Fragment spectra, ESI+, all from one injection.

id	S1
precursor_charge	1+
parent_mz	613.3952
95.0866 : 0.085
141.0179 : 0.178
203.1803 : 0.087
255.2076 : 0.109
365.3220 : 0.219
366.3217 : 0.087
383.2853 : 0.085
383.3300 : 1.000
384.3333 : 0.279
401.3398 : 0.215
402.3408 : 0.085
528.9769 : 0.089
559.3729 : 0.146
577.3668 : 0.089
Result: The ion is C33H57O10+. Observed at 4.8 min.
Peaks:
401.3398 C27H45O2+
383.3300 C27H43O+
203.1803 C15H23+
141.0179 C6H5O4+
95.0866 C7H11+
Possible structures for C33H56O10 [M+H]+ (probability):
cholestane-3,7,12,25-tetrol-3-glucuronide, CC(CCCC(C)(C)O)C1CCC2C3C(O)CC4CC(OC5OC(C(=O)O)C(O)C(O)C5O)CCC4(C)C3CC(O)C12C, p=0.14
CC(CO)CCCC(C)C1CCC2C3C(O)CC4CC(OC5OC(C(=O)O)C(O)C(O)C5O)CCC4(C)C3CC(O)C12C (in silico), p=0.03
something else, p=0.83

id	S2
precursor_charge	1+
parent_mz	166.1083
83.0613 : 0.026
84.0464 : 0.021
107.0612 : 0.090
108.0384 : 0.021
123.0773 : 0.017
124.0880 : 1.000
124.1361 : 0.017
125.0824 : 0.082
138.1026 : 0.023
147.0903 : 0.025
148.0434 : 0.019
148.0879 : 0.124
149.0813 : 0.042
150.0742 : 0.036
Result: Likely formula C7H11N5 ([M+H]+, ion C7H12N5+). Observed at 8.8 min.
Peaks:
149.0813 C7H9N4+ loss of NH3
125.0824 C5H9N4+ loss of C2H3N
124.0880 C6H10N3+ loss of CH2N2
107.0612 C6H7N2+ loss of CH5N3
Possible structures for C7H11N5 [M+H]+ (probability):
2-(4,6-dimethylpyrimidin-2-yl)guanidine, Cc1cc(C)nc(N=C(N)N)n1, p=0.21
2-(2,6-dimethylpyrimidin-4-yl)guanidine, Cc1cc(N=C(N)N)nc(C)n1, p=0.08
something else, p=0.71

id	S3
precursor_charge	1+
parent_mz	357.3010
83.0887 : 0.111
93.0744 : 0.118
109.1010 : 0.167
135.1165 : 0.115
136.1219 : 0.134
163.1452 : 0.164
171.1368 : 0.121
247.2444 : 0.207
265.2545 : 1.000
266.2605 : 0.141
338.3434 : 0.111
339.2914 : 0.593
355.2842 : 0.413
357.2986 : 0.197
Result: The ion is C21H41O4+. Observed at 7.1 min.
Peaks:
357.2986 C21H41O4+ precursor
339.2914 C21H39O3+ loss of H2O
265.2545 C18H33O+ loss of C3H8O3
171.1368 C10H19O2+ loss of C11H22O2
135.1165 C10H15+
109.1010 C8H13+

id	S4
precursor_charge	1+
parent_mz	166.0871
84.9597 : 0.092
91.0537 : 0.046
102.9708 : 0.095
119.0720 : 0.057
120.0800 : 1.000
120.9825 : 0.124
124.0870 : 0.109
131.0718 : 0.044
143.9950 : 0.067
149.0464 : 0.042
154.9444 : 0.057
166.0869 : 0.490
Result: Likely formula C9H11NO2 ([M+H]+, ion C9H12NO2+). Observed at 0.6 min.
Peaks:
166.0869 C9H12NO2+ precursor
120.0800 C8H10N+ loss of CH2O2
91.0537 C7H7+ loss of C2H5NO2
Possible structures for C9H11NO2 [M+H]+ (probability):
Phenylalanine, NC(Cc1ccccc1)C(=O)O, p=0.30
something else, p=0.70

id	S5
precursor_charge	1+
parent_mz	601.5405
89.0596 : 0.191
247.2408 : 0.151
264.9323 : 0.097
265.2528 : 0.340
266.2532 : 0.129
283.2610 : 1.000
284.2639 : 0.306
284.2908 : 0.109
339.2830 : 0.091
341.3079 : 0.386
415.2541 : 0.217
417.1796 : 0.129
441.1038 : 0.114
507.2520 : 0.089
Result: The ion is C36H73O6+. Observed at 6.3 min.
Peaks:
341.3079 C21H41O3+
283.2610 C18H35O2+
265.2528 C18H33O+
247.2408 C18H31+

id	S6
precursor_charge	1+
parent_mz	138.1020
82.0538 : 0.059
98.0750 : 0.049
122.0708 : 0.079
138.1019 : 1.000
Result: Likely formula C7H11N3 ([M+H]+, ion C7H12N3+). Observed at 9.8 min.
Peaks:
138.1019 C7H12N3+ precursor
122.0708 C6H8N3+ loss of CH4
Possible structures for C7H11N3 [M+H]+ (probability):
N-(1-methylimidazol-2-yl)propan-1-imine, CCC=Nc1nccn1C, p=0.12
5-N,5-N-dimethylpyridine-2,5-diamine, CN(C)c1ccc(N)nc1, p=0.06
5-methyl-N-prop-1-en-2-yl-1H-imidazol-2-amine, C=C(C)Nc1ncc(C)[nH]1, p=0.04
something else, p=0.78

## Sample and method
Species: Homo sapiens
Acquired on: impact
Extract: ethanol-water (9:1)
Method: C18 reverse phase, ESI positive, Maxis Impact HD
Clinical group: healthy
Material: feces
Time: day 24
Project: Malawi Legume Study
